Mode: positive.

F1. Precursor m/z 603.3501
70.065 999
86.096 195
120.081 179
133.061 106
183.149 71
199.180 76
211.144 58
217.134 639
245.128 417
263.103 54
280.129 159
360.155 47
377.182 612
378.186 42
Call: Ion C30H47N6O7+, likely [M+H]+ of C30H46N6O7; structure open. Confidence 0.90. Retention time: 139 s.

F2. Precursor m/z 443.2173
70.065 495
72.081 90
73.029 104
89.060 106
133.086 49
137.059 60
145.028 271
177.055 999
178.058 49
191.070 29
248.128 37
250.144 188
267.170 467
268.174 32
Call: Composition C24H31N2O6+; not identified further. Class: Cinnamic acids and derivatives. Confidence 0.95. Retention time: 147 s.

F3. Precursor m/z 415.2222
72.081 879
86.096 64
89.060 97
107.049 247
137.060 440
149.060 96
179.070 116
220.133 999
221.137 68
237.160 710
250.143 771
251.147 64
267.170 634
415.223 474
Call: Assigned ions: 250.143 C14H20NO3+, 220.133 C13H18NO2+, 72.081 C4H10N+. Ion C23H31N2O5+, likely [M+H]+ of C23H30N2O5; structure open. Confidence 1.00. Retention time: 142 s.
Structure candidates for C23H30N2O5 [M+H]+, most likely first: COc1cc(CCC(=O)NCCCCNC(=O)CCc2ccc(O)cc2)ccc1O (in silico) (0.21); none of these (0.79)

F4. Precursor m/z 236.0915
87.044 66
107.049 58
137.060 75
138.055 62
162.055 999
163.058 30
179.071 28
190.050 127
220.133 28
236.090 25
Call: Peaks explained: 190.050 C10H8NO3+, 162.055 C9H8NO2+. Ion C12H14NO4+, likely [M+H]+ of C12H13NO4; structure open. Confidence 0.89. Retention time: 141 s.
Structure candidates for C12H13NO4 [M+H]+, most likely first: CCOC(=O)CC1C(=O)Nc2ccc(O)cc21 (in silico) (0.11); none of these (0.89)

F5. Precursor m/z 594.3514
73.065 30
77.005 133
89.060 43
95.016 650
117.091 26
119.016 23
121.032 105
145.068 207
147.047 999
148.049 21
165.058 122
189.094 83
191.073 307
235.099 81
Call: No confident match or formula. Retention time: 135 s.

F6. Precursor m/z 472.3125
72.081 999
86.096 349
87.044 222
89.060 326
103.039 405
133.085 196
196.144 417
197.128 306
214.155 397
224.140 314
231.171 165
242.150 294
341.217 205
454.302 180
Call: Fragment formulas: 224.140 C11H18N3O2+, 214.155 C10H20N3O2+, 196.144 C10H18N3O+, 103.039 C4H7O3+, 86.096 C5H12N+, 72.081 C4H10N+. Ion C22H42N5O6+, likely [M+H]+ of C22H41N5O6; structure open. Class: Carboxylic acids and derivatives. Confidence 0.95. Retention time: 133 s.

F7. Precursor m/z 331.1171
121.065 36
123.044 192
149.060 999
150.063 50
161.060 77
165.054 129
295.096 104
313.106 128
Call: Ion C18H19O6+, likely [M+H]+ of C18H18O6; structure open. Class: Furanoid lignans. Confidence 0.99. Retention time: 130 s.
Structure candidates for C18H18O6 [M+H]+, most likely first: 3,4-bis[(3,4-dihydroxyphenyl)methyl]oxolan-2-one, O=C1OCC(Cc2ccc(O)c(O)c2)C1Cc1ccc(O)c(O)c1 (0.13); O=C1OCC(Cc2cc(O)cc(O)c2)C1Cc1cc(O)cc(O)c1 (in silico) (0.06); none of these (0.81)

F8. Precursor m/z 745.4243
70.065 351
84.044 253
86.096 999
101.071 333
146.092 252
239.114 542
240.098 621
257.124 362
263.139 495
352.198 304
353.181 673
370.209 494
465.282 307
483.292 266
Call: Ion C36H57N8O9+, likely [M+H]+ of C36H56N8O9; structure open. Confidence 0.98. Retention time: 155 s.

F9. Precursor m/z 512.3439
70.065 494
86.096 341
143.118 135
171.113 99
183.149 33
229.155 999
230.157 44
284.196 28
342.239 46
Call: Ion C25H46N5O6+, likely [M+H]+ of C25H45N5O6; structure open. Confidence 0.99. Retention time: 152 s.

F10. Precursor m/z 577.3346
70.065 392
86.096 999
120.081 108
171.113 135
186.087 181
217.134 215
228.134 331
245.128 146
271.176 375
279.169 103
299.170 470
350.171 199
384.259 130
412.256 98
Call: Ion C28H45N6O7+, likely [M+H]+ of C28H44N6O7; structure open. Confidence 0.96. Retention time: 143 s.

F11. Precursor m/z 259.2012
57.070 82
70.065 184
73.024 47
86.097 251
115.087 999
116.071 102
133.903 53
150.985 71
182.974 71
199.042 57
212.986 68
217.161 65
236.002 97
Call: Ion C13H27N2O3+, likely [M+H]+ of C13H26N2O3; structure open. Class: Carboxylic acids and derivatives. Confidence 0.93. Retention time: 137 s.
Structure candidates for C13H26N2O3 [M+H]+, most likely first: 5-amino-2-(octanoylamino)pentanoic acid, CCCCCCCC(=O)NC(CCCN)C(=O)O (0.10); 2-amino-5-(octanoylamino)pentanoic acid, CCCCCCCC(=O)NCCCC(N)C(=O)O (in silico) (0.08); none of these (0.82)

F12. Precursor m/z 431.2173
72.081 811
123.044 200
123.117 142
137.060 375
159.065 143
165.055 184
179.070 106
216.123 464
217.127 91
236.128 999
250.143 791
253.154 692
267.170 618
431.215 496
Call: Ion C23H31N2O6+, likely [M+H]+ of C23H30N2O6; structure open. Class: Phenols. Confidence 0.97. Retention time: 133 s.
Structure candidates for C23H30N2O6 [M+H]+, most likely first: COc1cc(CCC(=O)NCCCCNC(=O)CCc2ccc(O)c(O)c2)ccc1O (in silico) (0.20); COc1ccc(CCC(=O)NCCCCNC(=O)CCc2ccc(O)c(O)c2)cc1O (in silico) (0.03); none of these (0.77)

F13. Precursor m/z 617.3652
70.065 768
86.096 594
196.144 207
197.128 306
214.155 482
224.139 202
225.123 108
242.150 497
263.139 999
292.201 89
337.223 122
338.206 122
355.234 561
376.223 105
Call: Ion C31H49N6O7+, likely [M+H]+ of C31H48N6O7; structure open. Class: Polypeptides. Confidence 0.93. Retention time: 156 s.

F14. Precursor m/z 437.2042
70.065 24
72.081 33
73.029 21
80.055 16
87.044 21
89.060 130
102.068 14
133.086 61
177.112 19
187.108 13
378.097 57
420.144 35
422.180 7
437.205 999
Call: Ion C23H30N2NaO5+, likely [M+Na]+ of C23H30N2O5; structure open. Class: Phenols. Another ion of the same compound would help confirm this. Confidence 0.93. Retention time: 142 s.

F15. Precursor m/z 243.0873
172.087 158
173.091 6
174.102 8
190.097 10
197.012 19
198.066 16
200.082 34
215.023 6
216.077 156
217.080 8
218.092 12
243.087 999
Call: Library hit: lumichrome; C12H10N4O2; [M+H]+; Cc1cc2nc3nc(O)nc(O)c3nc2cc1C. Class: Organoheterocyclic compounds > Pteridines and derivatives. Retention time: 138 s.

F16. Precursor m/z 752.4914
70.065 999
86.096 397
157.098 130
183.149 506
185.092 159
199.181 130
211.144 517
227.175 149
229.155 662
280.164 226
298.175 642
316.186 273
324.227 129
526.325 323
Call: Ion C37H66N7O9+, likely [M+H]+ of C37H65N7O9; structure open. Class: Polypeptides. Confidence 0.92. Retention time: 158 s.

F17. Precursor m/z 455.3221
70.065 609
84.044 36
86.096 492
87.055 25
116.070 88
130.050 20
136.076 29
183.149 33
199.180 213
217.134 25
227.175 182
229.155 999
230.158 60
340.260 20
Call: Assigned ions: 229.155 C11H21N2O3+, 70.065 C4H8N+. Composition C23H43N4O5+; not identified further. Class: Polypeptides. Confidence 1.00. Retention time: 141 s.

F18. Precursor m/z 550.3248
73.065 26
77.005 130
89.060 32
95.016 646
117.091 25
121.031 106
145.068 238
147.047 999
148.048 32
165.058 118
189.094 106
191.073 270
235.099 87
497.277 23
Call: No confident match or formula. Retention time: 131 s.

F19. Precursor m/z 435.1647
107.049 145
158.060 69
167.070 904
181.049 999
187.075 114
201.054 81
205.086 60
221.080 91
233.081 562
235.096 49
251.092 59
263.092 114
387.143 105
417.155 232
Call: Ion C22H27O9+, likely [M+H]+ of C22H26O9; structure open. Class: Furanoid lignans. Confidence 0.99. Retention time: 146 s.
Structure candidates for C22H26O9 [M+H]+, most likely first: Ciwujiatone, COc1cc(C(=O)C2COC(c3cc(OC)c(O)c(OC)c3)C2CO)cc(OC)c1O (0.45); COc1cc(C2OCC3C2COC3(O)c2cc(OC)c(O)c(OC)c2)cc(OC)c1O (in silico) (0.03); none of these (0.52)

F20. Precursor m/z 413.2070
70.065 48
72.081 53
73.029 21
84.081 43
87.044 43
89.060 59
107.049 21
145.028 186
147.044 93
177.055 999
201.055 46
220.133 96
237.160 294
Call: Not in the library, but it fragments like Diferuloyl putrescine (COc1cc(C=CC(=O)NCCCCNC(=O)C=Cc2ccc(O)c(OC)c2)ccc1O) offset by -27.9949 = -CO. So [M+H]+ of C23H28N2O5. The link is tentative. Retention time: 150 s.

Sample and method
Source given for the study: environmental samples
Acquired on: Q Exactive
Preparation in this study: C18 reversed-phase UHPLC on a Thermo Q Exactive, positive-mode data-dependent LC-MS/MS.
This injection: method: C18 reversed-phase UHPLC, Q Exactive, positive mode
Project: EMP 500 Metabolomics
